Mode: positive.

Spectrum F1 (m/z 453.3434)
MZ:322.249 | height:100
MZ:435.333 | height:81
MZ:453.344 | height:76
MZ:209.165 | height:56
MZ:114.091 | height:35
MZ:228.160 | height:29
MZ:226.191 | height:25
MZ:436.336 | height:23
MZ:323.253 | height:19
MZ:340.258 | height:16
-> Composition C24H45N4O4+; not identified further. Class: Lactams. Confidence 0.98. RT = 6.1 min.
Annotated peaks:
  453.344 C24H45N4O4+ precursor
  435.333 C24H43N4O3+ (loss of H2O)
  322.249 C18H32N3O2+
  228.160 C12H22NO3+
  226.191 C12H24N3O+
  209.165 C12H21N2O+
  114.091 C6H12NO+

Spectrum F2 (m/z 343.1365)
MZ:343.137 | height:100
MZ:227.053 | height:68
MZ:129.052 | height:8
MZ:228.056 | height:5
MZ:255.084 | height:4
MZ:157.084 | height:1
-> Likely formula C14H24O8 ([M+Na]+, ion C14H24NaO8+). Confidence 0.99. RT = 6.2 min.
Annotated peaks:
  343.137 C14H24NaO8+ precursor
  255.084 C10H16NaO6+ (loss of C4H8O2)
  227.053 C8H12NaO6+
  129.052 C4H10NaO3+

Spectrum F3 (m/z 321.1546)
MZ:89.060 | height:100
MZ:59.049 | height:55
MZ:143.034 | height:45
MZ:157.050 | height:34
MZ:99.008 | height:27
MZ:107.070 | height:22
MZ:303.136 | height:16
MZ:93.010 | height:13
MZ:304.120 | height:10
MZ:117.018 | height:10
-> Likely formula C14H24O8 ([M+H]+, ion C14H25O8+). Confidence 0.93. RT = 6.2 min.
Annotated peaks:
  157.050 C7H9O4+
  143.034 C6H7O4+
  117.018 C4H5O4+
  107.070 C4H11O3+
  99.008 C4H3O3+
  89.060 C4H9O2+
  59.049 C3H7O+
Structure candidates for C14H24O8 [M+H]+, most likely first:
  bis[2-(2-methoxyethoxy)ethyl] (Z)-but-2-enedioate, COCCOCCOC(=O)C=CC(=O)OCCOCCOC 0.18
  something else 0.82

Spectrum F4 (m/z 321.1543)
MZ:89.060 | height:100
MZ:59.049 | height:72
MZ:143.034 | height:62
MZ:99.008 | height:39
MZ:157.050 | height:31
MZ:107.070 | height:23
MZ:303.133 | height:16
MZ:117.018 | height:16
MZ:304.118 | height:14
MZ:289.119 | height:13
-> Likely formula C14H24O8 ([M+H]+, ion C14H25O8+). Confidence 0.94. RT = 6.2 min.
Annotated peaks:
  157.050 C7H9O4+
  143.034 C6H7O4+
  117.018 C4H5O4+
  107.070 C4H11O3+
  99.008 C4H3O3+
  89.060 C4H9O2+
  59.049 C3H7O+
Structure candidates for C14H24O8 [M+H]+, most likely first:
  bis[2-(2-methoxyethoxy)ethyl] (Z)-but-2-enedioate, COCCOCCOC(=O)C=CC(=O)OCCOCCOC 0.18
  something else 0.82

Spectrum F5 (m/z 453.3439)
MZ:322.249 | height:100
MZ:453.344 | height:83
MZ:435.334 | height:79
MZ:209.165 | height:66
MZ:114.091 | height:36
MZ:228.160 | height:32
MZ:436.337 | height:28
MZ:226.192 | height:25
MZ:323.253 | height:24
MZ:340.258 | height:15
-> Composition C24H45N4O4+; not identified further. Confidence 0.98. RT = 6.3 min.
Annotated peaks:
  453.344 C24H45N4O4+ precursor
  435.334 C24H43N4O3+ (loss of H2O)
  322.249 C18H32N3O2+
  228.160 C12H22NO3+
  226.192 C12H24N3O+
  209.165 C12H21N2O+
  114.091 C6H12NO+

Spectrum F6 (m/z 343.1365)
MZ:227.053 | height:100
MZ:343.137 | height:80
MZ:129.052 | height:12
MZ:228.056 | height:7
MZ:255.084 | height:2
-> Likely formula C14H24O8 ([M+Na]+, ion C14H24NaO8+). Confidence 0.99. RT = 6.3 min.
Annotated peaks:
  343.137 C14H24NaO8+ precursor
  227.053 C8H12NaO6+
  129.052 C4H10NaO3+

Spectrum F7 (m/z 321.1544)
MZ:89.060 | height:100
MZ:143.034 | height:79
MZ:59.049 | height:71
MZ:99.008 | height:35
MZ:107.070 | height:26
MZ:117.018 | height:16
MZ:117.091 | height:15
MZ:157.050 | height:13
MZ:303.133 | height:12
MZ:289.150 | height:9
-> Likely formula C14H24O8 ([M+H]+, ion C14H25O8+). Confidence 0.93. RT = 6.3 min.
Annotated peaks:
  157.050 C7H9O4+
  143.034 C6H7O4+
  117.091 C6H13O2+
  117.018 C4H5O4+
  107.070 C4H11O3+
  99.008 C4H3O3+
  89.060 C4H9O2+
  59.049 C3H7O+
Structure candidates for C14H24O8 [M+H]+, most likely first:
  bis[2-(2-methoxyethoxy)ethyl] (Z)-but-2-enedioate, COCCOCCOC(=O)C=CC(=O)OCCOCCOC 0.18
  something else 0.82

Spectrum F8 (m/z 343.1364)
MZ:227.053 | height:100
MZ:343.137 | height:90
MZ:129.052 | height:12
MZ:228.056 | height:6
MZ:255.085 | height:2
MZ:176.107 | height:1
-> Likely formula C14H24O8 ([M+Na]+, ion C14H24NaO8+). Confidence 0.99. RT = 6.3 min.
Annotated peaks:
  343.137 C14H24NaO8+ precursor
  227.053 C8H12NaO6+
  129.052 C4H10NaO3+

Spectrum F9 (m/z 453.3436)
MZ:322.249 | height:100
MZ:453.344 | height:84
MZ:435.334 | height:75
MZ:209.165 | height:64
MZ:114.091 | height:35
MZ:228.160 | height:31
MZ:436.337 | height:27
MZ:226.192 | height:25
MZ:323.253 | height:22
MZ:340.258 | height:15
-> Composition C24H45N4O4+; not identified further. Confidence 0.98. RT = 6.4 min.
Annotated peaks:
  453.344 C24H45N4O4+ precursor
  435.334 C24H43N4O3+ (loss of H2O)
  322.249 C18H32N3O2+
  228.160 C12H22NO3+
  226.192 C12H24N3O+
  209.165 C12H21N2O+
  114.091 C6H12NO+

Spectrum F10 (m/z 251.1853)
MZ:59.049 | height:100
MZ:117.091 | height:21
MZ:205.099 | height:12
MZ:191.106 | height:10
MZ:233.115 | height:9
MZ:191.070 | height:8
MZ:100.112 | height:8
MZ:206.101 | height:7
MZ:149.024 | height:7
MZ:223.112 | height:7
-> Likely formula C12H26O5 ([M+H]+, ion C12H27O5+). Class: Organooxygen compounds. Confidence 0.97. RT = 6.4 min.
Annotated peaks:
  117.091 C6H13O2+
  59.049 C3H7O+
Structure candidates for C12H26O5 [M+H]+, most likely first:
  Tetrapropylene glycol, CC(O)COC(C)COC(C)COC(C)CO 0.48
  CC(O)COC(C)COCC(C)OCC(C)O 0.04
  something else 0.48

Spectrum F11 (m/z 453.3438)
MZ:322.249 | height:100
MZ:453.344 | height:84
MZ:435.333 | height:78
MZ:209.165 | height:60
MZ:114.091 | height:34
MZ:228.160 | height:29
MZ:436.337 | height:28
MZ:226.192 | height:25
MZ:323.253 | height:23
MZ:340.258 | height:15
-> Composition C24H45N4O4+; not identified further. Confidence 0.98. RT = 6.4 min.
Annotated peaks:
  453.344 C24H45N4O4+ precursor
  435.333 C24H43N4O3+ (loss of H2O)
  322.249 C18H32N3O2+
  228.160 C12H22NO3+
  226.192 C12H24N3O+
  209.165 C12H21N2O+
  114.091 C6H12NO+

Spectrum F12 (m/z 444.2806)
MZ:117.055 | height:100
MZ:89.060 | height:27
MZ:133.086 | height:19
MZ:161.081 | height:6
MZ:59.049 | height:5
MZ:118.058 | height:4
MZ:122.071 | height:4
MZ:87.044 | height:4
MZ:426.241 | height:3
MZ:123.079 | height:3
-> Likely formula C19H38O10 ([M+NH4]+, ion C19H42NO10+). Class: Carboxylic acids and derivatives. Confidence 0.95. RT = 6.4 min.
Annotated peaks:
  161.081 C7H13O4+
  133.086 C6H13O3+
  117.055 C5H9O3+
  89.060 C4H9O2+
  87.044 C4H7O2+
  59.049 C3H7O+
Structure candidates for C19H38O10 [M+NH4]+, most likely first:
  CCOC(=O)CCOCCOCCOCCOCCOCCOCCOCCO 0.30
  CCOCCOCCOCCOCCOCCOCCOCCOCC(=O)OC 0.22
  something else 0.48

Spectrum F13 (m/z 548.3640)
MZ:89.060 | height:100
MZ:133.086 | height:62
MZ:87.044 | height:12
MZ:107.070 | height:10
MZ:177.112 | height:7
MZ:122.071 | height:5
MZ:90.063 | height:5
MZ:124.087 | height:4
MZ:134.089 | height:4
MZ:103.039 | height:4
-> Likely formula C24H50O12 ([M+NH4]+, ion C24H54NO12+). Class: Organooxygen compounds. Confidence 0.93. RT = 6.5 min.
Annotated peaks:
  177.112 C8H17O4+
  133.086 C6H13O3+
  107.070 C4H11O3+
  103.039 C4H7O3+
  89.060 C4H9O2+
  87.044 C4H7O2+
Structure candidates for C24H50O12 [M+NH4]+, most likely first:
  CCOCCOCCOCCOCCOCCOCCOCCOCCOCCOCCOCCO (in silico) 0.13
  something else 0.87

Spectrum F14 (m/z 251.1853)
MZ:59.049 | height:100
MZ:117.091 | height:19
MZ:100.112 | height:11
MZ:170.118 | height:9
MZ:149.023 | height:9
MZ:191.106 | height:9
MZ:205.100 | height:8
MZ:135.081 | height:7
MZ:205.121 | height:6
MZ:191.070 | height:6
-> Likely formula C12H26O5 ([M+H]+, ion C12H27O5+). Class: Organooxygen compounds. Confidence 0.97. RT = 6.5 min.
Annotated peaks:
  135.081 C9H11O+
  117.091 C6H13O2+
  59.049 C3H7O+
Structure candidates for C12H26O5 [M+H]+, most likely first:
  Tetrapropylene glycol, CC(O)COC(C)COC(C)COC(C)CO 0.48
  CC(O)COC(C)COCC(C)OCC(C)O 0.05
  something else 0.47

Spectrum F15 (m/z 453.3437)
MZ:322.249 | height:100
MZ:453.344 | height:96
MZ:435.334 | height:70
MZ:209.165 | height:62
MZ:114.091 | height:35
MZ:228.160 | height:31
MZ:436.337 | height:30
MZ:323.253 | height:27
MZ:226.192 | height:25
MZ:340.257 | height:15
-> Composition C24H45N4O4+; not identified further. Confidence 0.98. RT = 6.5 min.
Annotated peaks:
  453.344 C24H45N4O4+ precursor
  435.334 C24H43N4O3+ (loss of H2O)
  322.249 C18H32N3O2+
  228.160 C12H22NO3+
  226.192 C12H24N3O+
  209.165 C12H21N2O+
  114.091 C6H12NO+

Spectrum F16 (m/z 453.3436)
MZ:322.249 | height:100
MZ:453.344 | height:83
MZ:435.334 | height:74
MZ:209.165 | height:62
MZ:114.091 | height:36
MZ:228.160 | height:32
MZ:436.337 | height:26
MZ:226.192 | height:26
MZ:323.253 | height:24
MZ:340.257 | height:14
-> Composition C24H45N4O4+; not identified further. Confidence 0.98. RT = 6.6 min.
Annotated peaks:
  453.344 C24H45N4O4+ precursor
  435.334 C24H43N4O3+ (loss of H2O)
  322.249 C18H32N3O2+
  228.160 C12H22NO3+
  226.192 C12H24N3O+
  209.165 C12H21N2O+
  114.091 C6H12NO+

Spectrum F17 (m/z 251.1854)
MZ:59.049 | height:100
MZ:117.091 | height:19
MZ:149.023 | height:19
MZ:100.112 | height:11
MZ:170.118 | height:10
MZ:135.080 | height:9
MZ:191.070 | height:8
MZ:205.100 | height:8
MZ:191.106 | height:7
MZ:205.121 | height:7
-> Likely formula C12H26O5 ([M+H]+, ion C12H27O5+). Class: Organooxygen compounds. Confidence 0.94. RT = 6.6 min.
Annotated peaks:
  135.080 C9H11O+
  117.091 C6H13O2+
  59.049 C3H7O+
Structure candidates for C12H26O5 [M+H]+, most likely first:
  Tetrapropylene glycol, CC(O)COC(C)COC(C)COC(C)CO 0.48
  CC(O)COCC(C)OC(C)COCC(C)O 0.07
  CC(O)COC(C)COCC(C)OCC(C)O 0.04
  1-[2-[2-(2-hydroxypropoxy)propoxy]propoxy]propan-2-ol, CC(O)COCC(C)OCC(C)OCC(C)O 0.04
  something else 0.37

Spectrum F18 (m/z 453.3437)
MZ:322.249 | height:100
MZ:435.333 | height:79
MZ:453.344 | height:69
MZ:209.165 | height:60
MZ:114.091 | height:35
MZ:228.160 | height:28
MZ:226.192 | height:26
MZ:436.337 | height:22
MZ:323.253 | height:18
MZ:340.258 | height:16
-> Composition C24H45N4O4+; not identified further. Confidence 0.98. RT = 6.7 min.
Annotated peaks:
  453.344 C24H45N4O4+ precursor
  435.333 C24H43N4O3+ (loss of H2O)
  340.258 C18H34N3O3+
  322.249 C18H32N3O2+
  228.160 C12H22NO3+
  226.192 C12H24N3O+
  209.165 C12H21N2O+
  114.091 C6H12NO+

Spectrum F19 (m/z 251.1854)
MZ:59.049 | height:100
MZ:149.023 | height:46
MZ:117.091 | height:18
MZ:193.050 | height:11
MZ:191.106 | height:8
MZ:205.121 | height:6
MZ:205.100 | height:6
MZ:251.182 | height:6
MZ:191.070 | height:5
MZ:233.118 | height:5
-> Likely formula C12H26O5 ([M+H]+, ion C12H27O5+). Class: Organooxygen compounds. Confidence 0.95. RT = 6.7 min.
Annotated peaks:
  117.091 C6H13O2+
  59.049 C3H7O+
Structure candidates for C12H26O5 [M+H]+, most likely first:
  Tetrapropylene glycol, CC(O)COC(C)COC(C)COC(C)CO 0.48
  CC(O)COCC(C)OC(C)COCC(C)O 0.07
  CC(O)COC(C)COCC(C)OCC(C)O 0.04
  1-[2-[2-(2-hydroxypropoxy)propoxy]propoxy]propan-2-ol, CC(O)COCC(C)OCC(C)OCC(C)O 0.04
  something else 0.37

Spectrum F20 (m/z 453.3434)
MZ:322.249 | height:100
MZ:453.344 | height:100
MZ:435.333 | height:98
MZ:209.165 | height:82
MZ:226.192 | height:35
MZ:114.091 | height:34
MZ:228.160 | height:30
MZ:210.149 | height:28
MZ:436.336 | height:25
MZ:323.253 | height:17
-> Composition C24H45N4O4+; not identified further. Confidence 0.98. RT = 6.7 min.
Annotated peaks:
  453.344 C24H45N4O4+ precursor
  435.333 C24H43N4O3+ (loss of H2O)
  322.249 C18H32N3O2+
  228.160 C12H22NO3+
  226.192 C12H24N3O+
  210.149 C12H20NO2+
  209.165 C12H21N2O+
  114.091 C6H12NO+

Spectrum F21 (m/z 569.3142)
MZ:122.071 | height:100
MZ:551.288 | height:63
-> dodecaethylene glycol, OCCOCCOCCOCCOCCOCCOCCOCCOCCOCCOCCOCCO; C24H50O13, [M+Na]+. No standard was run. Class: Organooxygen compounds. This ion alone may not settle the call. Confidence 0.90. RT = 6.8 min

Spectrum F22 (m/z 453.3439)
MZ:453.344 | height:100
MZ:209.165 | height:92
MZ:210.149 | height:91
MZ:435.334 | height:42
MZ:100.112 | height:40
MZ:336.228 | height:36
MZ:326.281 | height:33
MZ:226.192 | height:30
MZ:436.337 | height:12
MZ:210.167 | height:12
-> Composition C24H45N4O4+; not identified further. Class: Lactams. Confidence 1.00. RT = 6.8 min.
Annotated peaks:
  453.344 C24H45N4O4+ precursor
  435.334 C24H43N4O3+ (loss of H2O)
  336.228 C18H30N3O3+
  326.281 C18H36N3O2+
  226.192 C12H24N3O+
  210.149 C12H20NO2+
  209.165 C12H21N2O+
  100.112 C6H14N+

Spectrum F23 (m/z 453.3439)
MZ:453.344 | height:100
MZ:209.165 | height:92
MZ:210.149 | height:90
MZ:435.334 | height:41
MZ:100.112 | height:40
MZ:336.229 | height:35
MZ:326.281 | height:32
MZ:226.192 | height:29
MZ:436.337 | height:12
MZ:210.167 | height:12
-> Composition C24H45N4O4+; not identified further. Class: Lactams. Confidence 1.00. RT = 6.8 min.
Annotated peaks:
  453.344 C24H45N4O4+ precursor
  435.334 C24H43N4O3+ (loss of H2O)
  336.229 C18H30N3O3+
  326.281 C18H36N3O2+
  226.192 C12H24N3O+
  210.149 C12H20NO2+
  209.165 C12H21N2O+
  100.112 C6H14N+

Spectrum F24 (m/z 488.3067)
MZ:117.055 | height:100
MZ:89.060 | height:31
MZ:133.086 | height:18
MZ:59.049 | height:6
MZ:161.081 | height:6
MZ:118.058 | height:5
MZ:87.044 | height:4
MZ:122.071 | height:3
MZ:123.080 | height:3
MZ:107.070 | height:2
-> Likely formula C21H42O11 ([M+NH4]+, ion C21H46NO11+). Class: Carboxylic acids and derivatives. Confidence 1.00. RT = 6.9 min.
Annotated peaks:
  161.081 C7H13O4+
  133.086 C6H13O3+
  117.055 C5H9O3+
  89.060 C4H9O2+
  59.049 C3H7O+
Structure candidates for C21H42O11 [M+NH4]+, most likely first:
  CCOCCOCCOCCOCCOCCOCCOCCOCCOCC(=O)OC 0.39
  CCOC(=O)CCOCCOCCOCCOCCOCCOCCOCCOCCO 0.25
  something else 0.36

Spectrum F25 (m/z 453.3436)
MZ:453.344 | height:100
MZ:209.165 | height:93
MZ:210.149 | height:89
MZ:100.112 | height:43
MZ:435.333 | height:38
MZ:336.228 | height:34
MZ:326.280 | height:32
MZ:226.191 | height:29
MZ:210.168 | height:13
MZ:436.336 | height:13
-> Composition C24H45N4O4+; not identified further. Class: Lactams. Confidence 1.00. RT = 7.0 min.
Annotated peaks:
  453.344 C24H45N4O4+ precursor
  435.333 C24H43N4O3+ (loss of H2O)
  336.228 C18H30N3O3+
  326.280 C18H36N3O2+
  226.191 C12H24N3O+
  210.149 C12H20NO2+
  209.165 C12H21N2O+
  100.112 C6H14N+

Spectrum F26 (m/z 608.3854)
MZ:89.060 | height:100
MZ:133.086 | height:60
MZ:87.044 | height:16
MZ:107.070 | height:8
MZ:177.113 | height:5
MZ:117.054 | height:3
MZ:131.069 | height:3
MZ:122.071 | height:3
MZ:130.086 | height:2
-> HO-PEG13-OH, OCCOCCOCCOCCOCCOCCOCCOCCOCCOCCOCCOCCOCCO; C26H54O14, [M+NH4]+. No standard was run. Class: Organooxygen compounds. Confidence 0.97. RT = 7.1 min.
Annotated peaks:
  177.113 C8H17O4+ from *CCOCCOCCOCCO
  133.086 C6H13O3+ from *CCOCCOCCO
  107.070 C4H11O3+ from *OCCOCCO
  89.060 C4H9O2+ from *CCOCCO
  87.044 C4H7O2+
Structure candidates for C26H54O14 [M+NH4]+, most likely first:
  HO-PEG13-OH, OCCOCCOCCOCCOCCOCCOCCOCCOCCOCCOCCOCCOCCO 0.97
  something else 0.03

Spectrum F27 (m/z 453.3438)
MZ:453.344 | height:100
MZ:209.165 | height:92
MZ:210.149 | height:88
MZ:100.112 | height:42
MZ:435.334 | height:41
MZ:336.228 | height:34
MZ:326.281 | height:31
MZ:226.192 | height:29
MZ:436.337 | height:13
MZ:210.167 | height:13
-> Composition C24H45N4O4+; not identified further. Class: Lactams. Confidence 1.00. RT = 7.1 min.
Annotated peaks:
  453.344 C24H45N4O4+ precursor
  435.334 C24H43N4O3+ (loss of H2O)
  336.228 C18H30N3O3+
  326.281 C18H36N3O2+
  226.192 C12H24N3O+
  210.149 C12H20NO2+
  209.165 C12H21N2O+
  100.112 C6H14N+

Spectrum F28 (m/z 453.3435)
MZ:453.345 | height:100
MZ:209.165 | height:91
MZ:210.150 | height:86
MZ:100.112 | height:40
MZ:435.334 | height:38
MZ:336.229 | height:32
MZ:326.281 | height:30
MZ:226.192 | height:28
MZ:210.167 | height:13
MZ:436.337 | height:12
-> Composition C24H45N4O4+; not identified further. Class: Lactams. Confidence 1.00. RT = 7.1 min.
Annotated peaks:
  453.345 C24H45N4O4+ precursor
  435.334 C24H43N4O3+ (loss of H2O)
  336.229 C18H30N3O3+
  326.281 C18H36N3O2+
  226.192 C12H24N3O+
  210.150 C12H20NO2+
  209.165 C12H21N2O+
  100.112 C6H14N+

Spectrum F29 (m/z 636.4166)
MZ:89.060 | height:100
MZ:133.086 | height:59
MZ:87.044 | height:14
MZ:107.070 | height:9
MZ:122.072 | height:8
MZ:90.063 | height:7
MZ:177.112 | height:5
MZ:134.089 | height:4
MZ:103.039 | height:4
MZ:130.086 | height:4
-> Likely formula C28H58O14 ([M+NH4]+, ion C28H62NO14+). Class: Organooxygen compounds. Confidence 0.91. RT = 7.2 min.
Annotated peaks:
  177.112 C8H17O4+
  133.086 C6H13O3+
  107.070 C4H11O3+
  103.039 C4H7O3+
  89.060 C4H9O2+
  87.044 C4H7O2+
Structure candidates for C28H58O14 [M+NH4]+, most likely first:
  CCOCCOCCOCCOCCOCCOCCOCCOCCOCCOCCOCCOCCOCCO 0.19
  OCCOCCOCCOCCOCCOCCOCCCCOCCOCCOCCOCCOCCOCCO (in silico) 0.13
  something else 0.68

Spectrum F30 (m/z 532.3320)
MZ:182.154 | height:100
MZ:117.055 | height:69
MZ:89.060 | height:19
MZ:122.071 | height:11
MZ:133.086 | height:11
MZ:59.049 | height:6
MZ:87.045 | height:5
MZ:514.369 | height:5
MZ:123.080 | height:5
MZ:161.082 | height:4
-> Composition C23H50NO12+; not identified further. Class: Carboxylic acids and derivatives. Confidence 0.97. RT = 7.2 min.
Annotated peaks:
  182.154 C11H20NO+
  133.086 C6H13O3+
  123.080 C8H11O+
  117.055 C5H9O3+
  89.060 C4H9O2+
  87.045 C4H7O2+
  59.049 C3H7O+

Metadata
Source given for the study: environmental samples
Mass spectrometer: Q Exactive
Preparation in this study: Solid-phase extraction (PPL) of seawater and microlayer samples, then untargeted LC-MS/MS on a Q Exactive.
Extract: solid-phase extraction (PPL)
Setting: seaspray mesocosm
Material: total organic matter
Dataset: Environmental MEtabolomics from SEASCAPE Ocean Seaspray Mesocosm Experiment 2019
